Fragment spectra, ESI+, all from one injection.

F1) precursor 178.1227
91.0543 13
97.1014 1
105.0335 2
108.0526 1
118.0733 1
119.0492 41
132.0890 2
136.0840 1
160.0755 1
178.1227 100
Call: Composition C11H16NO+; not identified further. RT = 201 s.
Chance of each structure for C11H16NO [M]+: trimethyl(phenacyl)azanium, C[N+](C)(C)CC(=O)c1ccccc1, p=0.15; not listed, p=0.85
Peaks: 91.0543 = C7H7+ (C4H9NO lost); 105.0335 = C7H5O+ (C4H11N lost); 119.0492 = C8H7O+ (C3H9N lost); 178.1227 = C11H16NO+ (precursor)

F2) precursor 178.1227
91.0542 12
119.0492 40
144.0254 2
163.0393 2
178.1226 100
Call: Composition C11H16NO+; not identified further. RT = 206 s.
Peaks: 91.0542 = C7H7+ (C4H9NO lost); 119.0492 = C8H7O+ (C3H9N lost); 178.1226 = C11H16NO+ (precursor)

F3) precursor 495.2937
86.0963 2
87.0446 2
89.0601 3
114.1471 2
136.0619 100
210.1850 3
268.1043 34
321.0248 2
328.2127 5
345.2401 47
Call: Not annotated. RT = 200 s

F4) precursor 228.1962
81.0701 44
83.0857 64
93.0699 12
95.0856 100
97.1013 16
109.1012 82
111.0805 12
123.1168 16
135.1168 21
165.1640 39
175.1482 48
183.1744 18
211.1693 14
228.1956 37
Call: Composition C13H26NO2+; not identified further. RT = 231 s.
Peaks: 81.0701 = C6H9+ (C7H17NO2 lost); 83.0857 = C6H11+ (C7H15NO2 lost); 93.0699 = C7H9+ (C6H17NO2 lost); 95.0856 = C7H11+ (C6H15NO2 lost); 97.1013 = C7H13+ (C6H13NO2 lost); 109.1012 = C8H13+ (C5H13NO2 lost); 111.0805 = C7H11O+ (C6H15NO lost); 123.1168 = C9H15+ (C4H11NO2 lost); 135.1168 = C10H15+ (C3H11NO2 lost); 165.1640 = C12H21+ (CH5NO2 lost); 175.1482 = C13H19+ (2 H2O + NH3 lost); 183.1744 = C12H23O+ (CH3NO lost); 211.1693 = C13H23O2+ (NH3 lost); 228.1956 = C13H26NO2+ (precursor)

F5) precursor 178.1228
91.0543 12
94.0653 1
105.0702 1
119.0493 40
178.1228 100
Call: Composition C11H16NO+; not identified further. RT = 189 s.
Peaks: 91.0543 = C7H7+ (C4H9NO lost); 119.0493 = C8H7O+ (C3H9N lost); 178.1228 = C11H16NO+ (precursor)

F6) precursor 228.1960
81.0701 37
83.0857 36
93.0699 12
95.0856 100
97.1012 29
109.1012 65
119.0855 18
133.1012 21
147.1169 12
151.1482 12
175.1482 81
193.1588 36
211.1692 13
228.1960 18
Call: Composition C13H26NO2+; not identified further. Likely class: Fatty Acyls. RT = 249 s.
Peaks: 81.0701 = C6H9+ (C7H17NO2 lost); 83.0857 = C6H11+ (C7H15NO2 lost); 93.0699 = C7H9+ (C6H17NO2 lost); 95.0856 = C7H11+ (C6H15NO2 lost); 97.1012 = C7H13+ (C6H13NO2 lost); 109.1012 = C8H13+ (C5H13NO2 lost); 119.0855 = C9H11+ (C4H15NO2 lost); 133.1012 = C10H13+ (C3H13NO2 lost); 147.1169 = C11H15+ (C2H11NO2 lost); 151.1482 = C11H19+ (C2H7NO2 lost); 175.1482 = C13H19+ (2 H2O + NH3 lost); 193.1588 = C13H21O+ (H2O + NH3 lost); 211.1692 = C13H23O2+ (NH3 lost); 228.1960 = C13H26NO2+ (precursor)

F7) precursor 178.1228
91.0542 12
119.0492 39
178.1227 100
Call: Composition C11H16NO+; not identified further. RT = 212 s.
Chance of each structure for C11H16NO [M]+: trimethyl(phenacyl)azanium, C[N+](C)(C)CC(=O)c1ccccc1, p=0.28; (2-formylphenyl)methyl-trimethylazanium, C[N+](C)(C)Cc1ccccc1C=O, p=0.18; [(E)-2-(4-hydroxyphenyl)ethenyl]-trimethylazanium, C[N+](C)(C)C=Cc1ccc(O)cc1, p=0.13; trimethyl-(4-methylbenzoyl)azanium, Cc1ccc(C(=O)[N+](C)(C)C)cc1, p=0.05; not listed, p=0.36
Peaks: 91.0542 = C7H7+ (C4H9NO lost); 119.0492 = C8H7O+ (C3H9N lost); 178.1227 = C11H16NO+ (precursor)

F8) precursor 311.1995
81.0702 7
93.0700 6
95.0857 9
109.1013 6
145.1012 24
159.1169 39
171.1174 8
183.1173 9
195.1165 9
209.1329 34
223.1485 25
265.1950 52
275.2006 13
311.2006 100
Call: Composition C21H27O2+; not identified further. RT = 231 s.
Peaks: 81.0702 = C6H9+; 93.0700 = C7H9+; 95.0857 = C7H11+; 109.1013 = C8H13+; 145.1012 = C11H13+ (C10H14O2 lost); 159.1169 = C12H15+ (C9H12O2 lost); 171.1174 = C13H15+ (C8H12O2 lost); 183.1173 = C14H15+ (C7H12O2 lost); 195.1165 = C15H15+ (C6H12O2 lost); 209.1329 = C16H17+ (C5H10O2 lost); 223.1485 = C17H19+ (C4H8O2 lost); 265.1950 = C20H25+ (CH2O2 lost); 311.2006 = C21H27O2+ (precursor)

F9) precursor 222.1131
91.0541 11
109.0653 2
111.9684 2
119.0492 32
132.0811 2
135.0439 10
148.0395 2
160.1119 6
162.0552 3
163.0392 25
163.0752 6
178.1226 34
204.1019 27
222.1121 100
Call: Composition C12H16NO3+; not identified further. RT = 189 s.
Peaks: 91.0541 = C7H7+ (C5H9NO3 lost); 109.0653 = C7H9O+ (C5H7NO2 lost); 119.0492 = C8H7O+ (C4H9NO2 lost); 132.0811 = C9H10N+ (C3H6O3 lost); 135.0439 = C8H7O2+ (C4H9NO lost); 148.0395 = C8H6NO2+ (C4H10O lost); 160.1119 = C11H14N+ (CH2O3 lost); 162.0552 = C9H8NO2+ (C3H8O lost); 163.0392 = C9H7O3+ (C3H9N lost); 163.0752 = C10H11O2+ (C2H5NO lost); 178.1226 = C11H16NO+ (CO2 lost); 204.1019 = C12H14NO2+ (H2O lost); 222.1121 = C12H16NO3+ (precursor)

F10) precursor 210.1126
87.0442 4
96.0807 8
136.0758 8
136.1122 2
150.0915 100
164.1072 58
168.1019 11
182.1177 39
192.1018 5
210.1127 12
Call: Composition C11H16NO3+; not identified further. RT = 197 s.
Peaks: 87.0442 = C4H7O2+ (C7H9NO lost); 96.0807 = C6H10N+ (C5H6O3 lost); 136.0758 = C8H10NO+ (C3H6O2 lost); 150.0915 = C9H12NO+ (C2H4O2 lost); 164.1072 = C10H14NO+ (CH2O2 lost); 168.1019 = C9H14NO2+ (C2H2O lost); 182.1177 = C10H16NO2+ (CO lost); 192.1018 = C11H14NO2+ (H2O lost); 210.1127 = C11H16NO3+ (precursor)

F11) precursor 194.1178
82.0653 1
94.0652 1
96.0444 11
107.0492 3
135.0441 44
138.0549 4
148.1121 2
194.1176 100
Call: C11H16NO2+; most likely C11H15NO2 as [M+H]+. No structure assigned. RT = 246 s.
Peaks: 96.0444 = C5H6NO+ (C6H10O lost); 107.0492 = C7H7O+ (C4H9NO lost); 135.0441 = C8H7O2+ (C3H9N lost); 138.0549 = C7H8NO2+ (C4H8 lost); 148.1121 = C10H14N+ (CH2O2 lost); 194.1176 = C11H16NO2+ (precursor)

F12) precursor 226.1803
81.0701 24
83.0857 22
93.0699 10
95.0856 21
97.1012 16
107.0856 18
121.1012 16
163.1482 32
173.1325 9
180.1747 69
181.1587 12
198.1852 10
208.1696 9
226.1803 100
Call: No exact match. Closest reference: Brassylic acid, O=C(O)CCCCCCCCCCCC(=O)O ([M+H-H2O]+ 227.1642), shifted by -0.9840 (+HN -O). 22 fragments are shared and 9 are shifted. That gives C13H24NO2+. Reads as O replaced by NH (such as acid to amide). The scaffold is a hypothesis. RT = 222 s.
Peaks: 81.0701 = C6H9+ (C7H15NO2 lost); 83.0857 = C6H11+ (C7H13NO2 lost); 93.0699 = C7H9+ (C6H15NO2 lost); 95.0856 = C7H11+ (C6H13NO2 lost); 97.1012 = C7H13+ (C6H11NO2 lost); 107.0856 = C8H11+ (C5H13NO2 lost); 121.1012 = C9H13+ (C4H11NO2 lost); 163.1482 = C12H19+ (CH5NO2 lost); 173.1325 = C13H17+ (2 H2O + NH3 lost); 180.1747 = C12H22N+ (CH2O2 lost); 181.1587 = C12H21O+ (CH3NO lost); 208.1696 = C13H22NO+ (H2O lost); 226.1803 = C13H24NO2+ (precursor)

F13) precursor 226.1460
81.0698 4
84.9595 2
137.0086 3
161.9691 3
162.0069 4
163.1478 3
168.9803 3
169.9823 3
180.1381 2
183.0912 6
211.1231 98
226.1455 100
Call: Unknown. RT = 206 s

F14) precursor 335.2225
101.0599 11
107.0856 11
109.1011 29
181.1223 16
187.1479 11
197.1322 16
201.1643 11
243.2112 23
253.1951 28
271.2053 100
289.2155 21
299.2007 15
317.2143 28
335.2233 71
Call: C20H31O4+; most likely C20H30O4 as [M+H]+. No structure assigned. RT = 250 s.
Chance of each structure for C20H30O4 [M+H]+: C=CC1(C)CC(O)C2(CCC3C(C)(C(=O)O)CCCC3(C)C2=O)C1, p=0.07; CC(C)C1(O)C=C2C(=O)CC3C(C)(C(=O)O)CCCC3(C)C2CC1, p=0.03; not listed, p=0.90
Peaks: 101.0599 = C5H9O2+; 107.0856 = C8H11+; 109.1011 = C8H13+; 181.1223 = C11H17O2+ (C9H14O2 lost); 187.1479 = C14H19+ (C6H12O4 lost); 201.1643 = C15H21+ (C5H10O4 lost); 243.2112 = C18H27+ (C2H4O4 lost); 253.1951 = C19H25+ (CH6O4 lost); 271.2053 = C19H27O+ (CH2O2 + H2O lost); 289.2155 = C19H29O2+ (CH2O2 lost); 299.2007 = C20H27O2+ (2 H2O lost); 335.2233 = C20H31O4+ (precursor)

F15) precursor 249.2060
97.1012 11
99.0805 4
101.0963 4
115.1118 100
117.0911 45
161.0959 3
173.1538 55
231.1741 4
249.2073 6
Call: C13H29O4+; most likely C13H28O4 as [M+H]+. No structure assigned. Likely class: Organooxygen compounds. RT = 241 s.
Chance of each structure for C13H28O4 [M+H]+: Tri(propylene glycol) butyl ether, CCCCOCC(C)OCC(C)OCC(C)O, p=0.30; 2-[2-(2-butoxypropoxy)propoxy]propan-1-ol, CCCCOC(C)COC(C)COC(C)CO, p=0.08; 1-[1-(2-butoxypropoxy)propan-2-yloxy]propan-2-ol, CCCCOC(C)COCC(C)OCC(C)O, p=0.04; not listed, p=0.58
Peaks: 97.1012 = C7H13+ (C6H16O4 lost); 115.1118 = C7H15O+ (C6H14O3 lost); 117.0911 = C6H13O2+ (C7H16O2 lost); 173.1538 = C10H21O2+ (C3H8O2 lost); 249.2073 = C13H29O4+ (precursor)

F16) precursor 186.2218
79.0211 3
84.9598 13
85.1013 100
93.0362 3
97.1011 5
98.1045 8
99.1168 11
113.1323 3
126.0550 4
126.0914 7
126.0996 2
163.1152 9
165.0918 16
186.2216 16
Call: Composition C12H28N+; not identified further. RT = 214 s.
Peaks: 85.1013 = C6H13+ (C6H15N lost); 97.1011 = C7H13+ (C5H15N lost); 99.1168 = C7H15+ (C5H13N lost); 186.2216 = C12H28N+ (precursor)

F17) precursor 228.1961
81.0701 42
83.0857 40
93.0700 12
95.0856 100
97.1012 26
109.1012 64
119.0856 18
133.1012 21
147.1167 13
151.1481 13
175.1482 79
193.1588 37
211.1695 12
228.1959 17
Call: Composition C13H26NO2+; not identified further. Likely class: Fatty Acyls. RT = 243 s.
Peaks: 81.0701 = C6H9+ (C7H17NO2 lost); 83.0857 = C6H11+ (C7H15NO2 lost); 93.0700 = C7H9+ (C6H17NO2 lost); 95.0856 = C7H11+ (C6H15NO2 lost); 97.1012 = C7H13+ (C6H13NO2 lost); 109.1012 = C8H13+ (C5H13NO2 lost); 119.0856 = C9H11+ (C4H15NO2 lost); 133.1012 = C10H13+ (C3H13NO2 lost); 147.1167 = C11H15+ (C2H11NO2 lost); 151.1481 = C11H19+ (C2H7NO2 lost); 175.1482 = C13H19+ (2 H2O + NH3 lost); 193.1588 = C13H21O+ (H2O + NH3 lost); 211.1695 = C13H23O2+ (NH3 lost); 228.1959 = C13H26NO2+ (precursor)

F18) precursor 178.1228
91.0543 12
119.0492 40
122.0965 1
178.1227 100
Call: Composition C11H16NO+; not identified further. RT = 250 s.
Chance of each structure for C11H16NO [M]+: trimethyl(phenacyl)azanium, C[N+](C)(C)CC(=O)c1ccccc1, p=0.15; (2-formylphenyl)methyl-trimethylazanium, C[N+](C)(C)Cc1ccccc1C=O, p=0.05; not listed, p=0.80
Peaks: 91.0543 = C7H7+ (C4H9NO lost); 119.0492 = C8H7O+ (C3H9N lost); 178.1227 = C11H16NO+ (precursor)

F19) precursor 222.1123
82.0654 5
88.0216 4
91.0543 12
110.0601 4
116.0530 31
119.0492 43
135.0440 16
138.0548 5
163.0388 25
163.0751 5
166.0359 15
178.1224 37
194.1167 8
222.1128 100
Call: Composition C12H16NO3+; not identified further. RT = 240 s.
Peaks: 82.0654 = C5H8N+ (C7H8O3 lost); 91.0543 = C7H7+ (C5H9NO3 lost); 110.0601 = C6H8NO+ (C6H8O2 lost); 119.0492 = C8H7O+ (C4H9NO2 lost); 135.0440 = C8H7O2+ (C4H9NO lost); 138.0548 = C7H8NO2+ (C5H8O lost); 163.0388 = C9H7O3+ (C3H9N lost); 163.0751 = C10H11O2+ (C2H5NO lost); 178.1224 = C11H16NO+ (CO2 lost); 194.1167 = C11H16NO2+ (CO lost); 222.1128 = C12H16NO3+ (precursor)

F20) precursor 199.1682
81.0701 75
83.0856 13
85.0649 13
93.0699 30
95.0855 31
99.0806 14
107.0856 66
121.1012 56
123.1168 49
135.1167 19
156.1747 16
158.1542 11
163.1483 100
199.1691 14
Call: Composition C12H23O2+; not identified further. RT = 252 s.
Peaks: 81.0701 = C6H9+ (C6H14O2 lost); 83.0856 = C6H11+ (C6H12O2 lost); 85.0649 = C5H9O+ (C7H14O lost); 93.0699 = C7H9+ (C5H14O2 lost); 95.0855 = C7H11+ (C5H12O2 lost); 99.0806 = C6H11O+ (C6H12O lost); 107.0856 = C8H11+ (C4H12O2 lost); 121.1012 = C9H13+ (C3H10O2 lost); 123.1168 = C9H15+ (C3H8O2 lost); 135.1167 = C10H15+ (C2H8O2 lost); 163.1483 = C12H19+ (2 H2O lost); 199.1691 = C12H23O2+ (precursor)

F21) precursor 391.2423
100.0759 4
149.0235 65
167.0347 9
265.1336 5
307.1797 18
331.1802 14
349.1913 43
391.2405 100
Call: No confident match or formula. RT = 244 s

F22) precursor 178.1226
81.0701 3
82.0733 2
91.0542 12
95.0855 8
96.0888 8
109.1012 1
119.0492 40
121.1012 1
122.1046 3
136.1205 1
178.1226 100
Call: Composition C11H16NO+; not identified further. RT = 244 s.
Peaks: 81.0701 = C6H9+ (C5H7NO lost); 91.0542 = C7H7+ (C4H9NO lost); 95.0855 = C7H11+ (C4H5NO lost); 119.0492 = C8H7O+ (C3H9N lost); 178.1226 = C11H16NO+ (precursor)

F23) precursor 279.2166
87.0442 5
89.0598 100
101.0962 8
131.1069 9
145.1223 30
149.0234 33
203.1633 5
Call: C14H31O5+; most likely C14H30O5 as [M+H]+. No structure assigned. RT = 215 s.
Chance of each structure for C14H30O5 [M+H]+: CCCCOCCOCCOCC(C)OCC(C)O (in silico), p=0.10; CCCCOCCOCCOCCCOCCCO (in silico), p=0.04; not listed, p=0.86
Peaks: 87.0442 = C4H7O2+ (C10H24O3 lost); 89.0598 = C4H9O2+ (C10H22O3 lost); 101.0962 = C6H13O+ (C8H18O4 lost); 131.1069 = C7H15O2+ (C7H16O3 lost); 145.1223 = C8H17O2+ (C6H14O3 lost); 203.1633 = C11H23O3+ (C3H8O2 lost)

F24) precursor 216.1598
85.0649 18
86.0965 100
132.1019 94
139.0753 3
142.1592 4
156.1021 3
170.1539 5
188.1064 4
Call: C11H22NO3+; most likely C11H21NO3 as [M+H]+. No structure assigned. RT = 197 s.
Chance of each structure for C11H21NO3 [M+H]+: 4-methyl-2-(3-methylbutanoylamino)pentanoic acid, CC(C)CC(=O)NC(CC(C)C)C(=O)O (in silico), p=0.05; 4-methyl-2-(2-methylbutanoylamino)pentanoic acid, CCC(C)C(=O)NC(CC(C)C)C(=O)O, p=0.05; not listed, p=0.90
Peaks: 85.0649 = C5H9O+ (C6H13NO2 lost); 86.0965 = C5H12N+ (C6H10O3 lost); 132.1019 = C6H14NO2+ (C5H8O lost); 142.1592 = C9H20N+ (C2H2O3 lost); 170.1539 = C10H20NO+ (CH2O2 lost)

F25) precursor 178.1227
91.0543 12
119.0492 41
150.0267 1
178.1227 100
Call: Composition C11H16NO+; not identified further. RT = 238 s.
Peaks: 91.0543 = C7H7+ (C4H9NO lost); 119.0492 = C8H7O+ (C3H9N lost); 178.1227 = C11H16NO+ (precursor)

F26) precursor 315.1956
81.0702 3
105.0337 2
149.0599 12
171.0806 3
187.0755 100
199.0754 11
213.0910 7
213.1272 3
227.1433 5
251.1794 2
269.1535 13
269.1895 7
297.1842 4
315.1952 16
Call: Composition C20H27O3+; not identified further. RT = 248 s.
Peaks: 149.0599 = C9H9O2+ (C11H18O lost); 187.0755 = C12H11O2+ (C8H16O lost); 199.0754 = C13H11O2+ (C7H16O lost); 213.0910 = C14H13O2+ (C6H14O lost); 227.1433 = C16H19O+ (C4H8O2 lost); 269.1535 = C18H21O2+ (C2H6O lost); 269.1895 = C19H25O+ (CH2O2 lost); 315.1952 = C20H27O3+ (precursor)

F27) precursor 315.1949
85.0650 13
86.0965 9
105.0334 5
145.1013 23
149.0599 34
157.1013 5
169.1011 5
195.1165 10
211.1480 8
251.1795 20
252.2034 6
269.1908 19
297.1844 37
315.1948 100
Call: Precursor ion composition C20H27O3+; no structure assigned. RT = 228 s.
Peaks: 85.0650 = C5H9O+; 105.0334 = C7H5O+; 145.1013 = C11H13+ (C9H14O3 lost); 149.0599 = C9H9O2+ (C11H18O lost); 157.1013 = C12H13+ (C8H14O3 lost); 169.1011 = C13H13+ (C7H14O3 lost); 195.1165 = C15H15+ (C5H12O3 lost); 211.1480 = C16H19+ (C4H8O3 lost); 251.1795 = C19H23+ (CH2O2 + H2O lost); 269.1908 = C19H25O+ (CH2O2 lost); 297.1844 = C20H25O2+ (H2O lost); 315.1948 = C20H27O3+ (precursor)

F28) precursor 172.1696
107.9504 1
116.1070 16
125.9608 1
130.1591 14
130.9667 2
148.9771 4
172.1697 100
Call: C10H22NO+; most likely C10H21NO as [M+H]+. No structure assigned. Likely class: Carboxylic acids and derivatives. RT = 249 s.
Chance of each structure for C10H21NO [M+H]+: N,N-Dibutylacetamide, CCCCN(CCCC)C(C)=O, p=0.17; not listed, p=0.83
Peaks: 116.1070 = C6H14NO+ (C4H8 lost); 130.1591 = C8H20N+ (C2H2O lost); 172.1697 = C10H22NO+ (precursor)

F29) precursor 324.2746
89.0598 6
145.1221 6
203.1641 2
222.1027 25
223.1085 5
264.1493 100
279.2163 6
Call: No confident match or formula. RT = 214 s

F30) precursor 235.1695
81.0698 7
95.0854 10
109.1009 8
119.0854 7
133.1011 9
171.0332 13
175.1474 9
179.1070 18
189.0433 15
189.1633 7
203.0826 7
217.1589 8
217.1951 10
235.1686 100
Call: Composition C15H23O2+; not identified further. RT = 242 s.
Peaks: 81.0698 = C6H9+ (C9H14O2 lost); 95.0854 = C7H11+ (C8H12O2 lost); 109.1009 = C8H13+ (C7H10O2 lost); 119.0854 = C9H11+ (C6H12O2 lost); 133.1011 = C10H13+ (C5H10O2 lost); 175.1474 = C13H19+ (C2H4O2 lost); 179.1070 = C11H15O2+ (C4H8 lost); 189.1633 = C14H21+ (CH2O2 lost); 217.1589 = C15H21O+ (H2O lost); 235.1686 = C15H23O2+ (precursor)

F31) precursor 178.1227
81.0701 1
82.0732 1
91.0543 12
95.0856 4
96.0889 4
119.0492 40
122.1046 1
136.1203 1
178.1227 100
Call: Composition C11H16NO+; not identified further. RT = 232 s.
Chance of each structure for C11H16NO [M]+: trimethyl(phenacyl)azanium, C[N+](C)(C)CC(=O)c1ccccc1, p=0.30; [(E)-2-(4-hydroxyphenyl)ethenyl]-trimethylazanium, C[N+](C)(C)C=Cc1ccc(O)cc1, p=0.09; (2-formylphenyl)methyl-trimethylazanium, C[N+](C)(C)Cc1ccccc1C=O, p=0.07; trimethyl-(4-methylbenzoyl)azanium, Cc1ccc(C(=O)[N+](C)(C)C)cc1, p=0.06; not listed, p=0.48
Peaks: 91.0543 = C7H7+ (C4H9NO lost); 95.0856 = C7H11+ (C4H5NO lost); 119.0492 = C8H7O+ (C3H9N lost); 178.1227 = C11H16NO+ (precursor)

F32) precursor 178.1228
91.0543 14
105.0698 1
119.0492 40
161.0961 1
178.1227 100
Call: Composition C11H16NO+; not identified further. RT = 195 s.
Peaks: 91.0543 = C7H7+ (C4H9NO lost); 119.0492 = C8H7O+ (C3H9N lost); 178.1227 = C11H16NO+ (precursor)

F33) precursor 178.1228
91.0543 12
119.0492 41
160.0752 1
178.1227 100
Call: Composition C11H16NO+; not identified further. RT = 227 s.
Chance of each structure for C11H16NO [M]+: trimethyl(phenacyl)azanium, C[N+](C)(C)CC(=O)c1ccccc1, p=0.15; (2-formylphenyl)methyl-trimethylazanium, C[N+](C)(C)Cc1ccccc1C=O, p=0.05; not listed, p=0.80
Peaks: 91.0543 = C7H7+ (C4H9NO lost); 119.0492 = C8H7O+ (C3H9N lost); 178.1227 = C11H16NO+ (precursor)

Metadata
Sample origin: Amycolatopsis
Instrument: Q-Exactive
Study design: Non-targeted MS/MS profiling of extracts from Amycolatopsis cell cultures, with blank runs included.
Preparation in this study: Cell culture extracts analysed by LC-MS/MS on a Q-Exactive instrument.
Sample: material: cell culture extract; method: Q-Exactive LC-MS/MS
Study: Amycolatopsis Extracts
Accession: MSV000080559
